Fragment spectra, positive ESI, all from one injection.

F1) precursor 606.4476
{606.4507, 100} (C32H65NO7P+ (precursor))
{580.4320, 31} (C30H63NO7P+)
{184.0727, 14} (C5H15NO4P+)
{588.4525, 11}
{352.2505, 5}
{334.2410, 4}
{562.4224, 2} (C30H61NO6P+)
{104.1074, 2} (C5H14NO+)
{570.4565, 2}
ID: LPC 24:1, C32H64NO7P, [M+H]+; lysophosphatidylcholine by its class-specific fragments. Retention 4.4 min.

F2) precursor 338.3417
{338.3413, 100} (C22H44NO+ (precursor))
{321.3152, 45} (C22H41O+)
{303.3044, 28} (C22H39+)
{83.0867, 9}
{69.0719, 9}
{135.1163, 9} (C10H15+)
{97.1016, 8} (C7H13+)
{149.1322, 7} (C11H17+)
{57.0724, 7}
{121.1013, 6} (C9H13+)
{95.0862, 5} (C7H11+)
{55.0570, 5}
{81.0711, 5}
{163.1473, 5} (C12H19+)
{111.1171, 4} (C8H15+)
{71.0872, 4}
{128.1065, 4} (C7H14NO+)
{109.1015, 4} (C8H13+)
{114.0917, 4} (C6H12NO+)
{254.2471, 4} (C16H32NO+)
{123.1167, 3} (C9H15+)
{125.0959, 3} (C8H13O+)
{268.2626, 3} (C17H34NO+)
{100.0761, 3} (C5H10NO+)
{240.2310, 3} (C15H30NO+)
{282.2778, 3} (C18H36NO+)
{142.1223, 3} (C8H16NO+)
{212.2001, 3} (C13H26NO+)
ID: Composition C22H44NO+; not identified further. Likely class: Fatty Acyls. Confidence 1.00. Retention 4.5 min.

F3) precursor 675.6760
{338.3404, 100} (C22H44NO+)
{675.6721, 30} (C44H87N2O2+ (precursor))
{321.3147, 26} (C22H41O+)
{303.3040, 12} (C22H39+)
ID: Composition C44H87N2O2+; not identified further. Likely class: Fatty Acyls. Confidence 0.98. Retention 4.5 min.

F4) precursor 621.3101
{621.3097, 100} (C33H51O7P2+ (precursor))
{509.1855, 43} (C25H35O7P2+)
{565.2481, 27} (C29H43O7P2+)
{453.1232, 13} (C21H27O7P2+)
{223.0522, 8} (C11H12O3P+)
{279.1148, 8} (C15H20O3P+)
{335.1777, 8}
{271.2058, 6} (C19H27O+)
{433.1544, 3} (C19H31O7P2+)
{397.0606, 3} (C17H19O7P2+)
{215.1431, 2} (C15H19O+)
ID: Ion C33H51O7P2+, likely [M+H]+ of C33H50O7P2; structure open. Likely class: Benzene and substituted derivatives. Confidence 0.94. Retention 4.7 min.
Possible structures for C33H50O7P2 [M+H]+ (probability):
- CC(C)(C)c1ccc(OP2OCC3(CO2)COP(=O)(Oc2ccc(C(C)(C)C)cc2C(C)(C)C)OC3)c(C(C)(C)C)c1: 0.30
- CC(C)(C)c1ccc(OP2(=O)OCC3(CO2)COP(=O)(c2ccc(C(C)(C)C)cc2C(C)(C)C)OC3)c(C(C)(C)C)c1 (in silico): 0.04
- none of these: 0.66

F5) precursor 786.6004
{786.5961, 100} (C44H85NO8P+ (precursor))
{717.5488, 43}
{184.0725, 32} (C5H15NO4P+)
{768.5466, 9}
{616.1699, 2}
{485.3541, 2}
{717.3809, 1}
ID: Lipid: PC 36:2 (C44H84NO8P, [M+H]+). Retention 5.1 min.

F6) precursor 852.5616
{575.5008, 100} (C37H67O4+)
{798.5610, 68}
{852.5574, 47} (C43H83NO13P+ (precursor))
{835.5307, 16} (C43H80O13P+)
{184.0733, 10}
{780.5484, 9}
{391.2823, 6} (C24H39O4+)
ID: [M+NH4]+ of PI 34:2, C43H79O13P (rule-based lipid annotation). Retention 5.3 min.

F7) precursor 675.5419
{675.5435, 100} (C37H76N2O6P+ (precursor))
{184.0732, 63} (C5H15NO4P+)
{616.1760, 44}
{478.3929, 9}
{436.3421, 9}
{617.1828, 6}
{413.2644, 4}
{615.1869, 3}
{557.1646, 3}
{657.5319, 2}
{279.1641, 2}
{419.3453, 2}
{478.3328, 2}
ID: Level 3: SM 32:1;O2 | C37H75N2O6P | [M+H]+. Sum composition; the individual chains are not resolved. Retention 5.3 min.

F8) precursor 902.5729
{625.5187, 100}
{902.5729, 19} (C47H85NO13P+ (precursor))
{885.5468, 16} (C47H82O13P+)
{842.5854, 14}
{339.2887, 4} (C21H39O3+)
ID: Ion C47H85NO13P+, likely [M+NH4]+ of C47H81O13P; structure open. Likely class: Glycerophospholipids. Confidence 1.00. Retention 5.4 min.

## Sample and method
Study design: Mouse dams were fed control, Mediterranean or Western high-fat diets, with or without bisphenol A, before and during pregnancy and lactation. Offspring were weaned onto control diet and their plasma was profiled by untargeted LC-MS at 10 months. The study asks whether prenatal diet affects metabolic programming.
Run type: pooled QC
Title: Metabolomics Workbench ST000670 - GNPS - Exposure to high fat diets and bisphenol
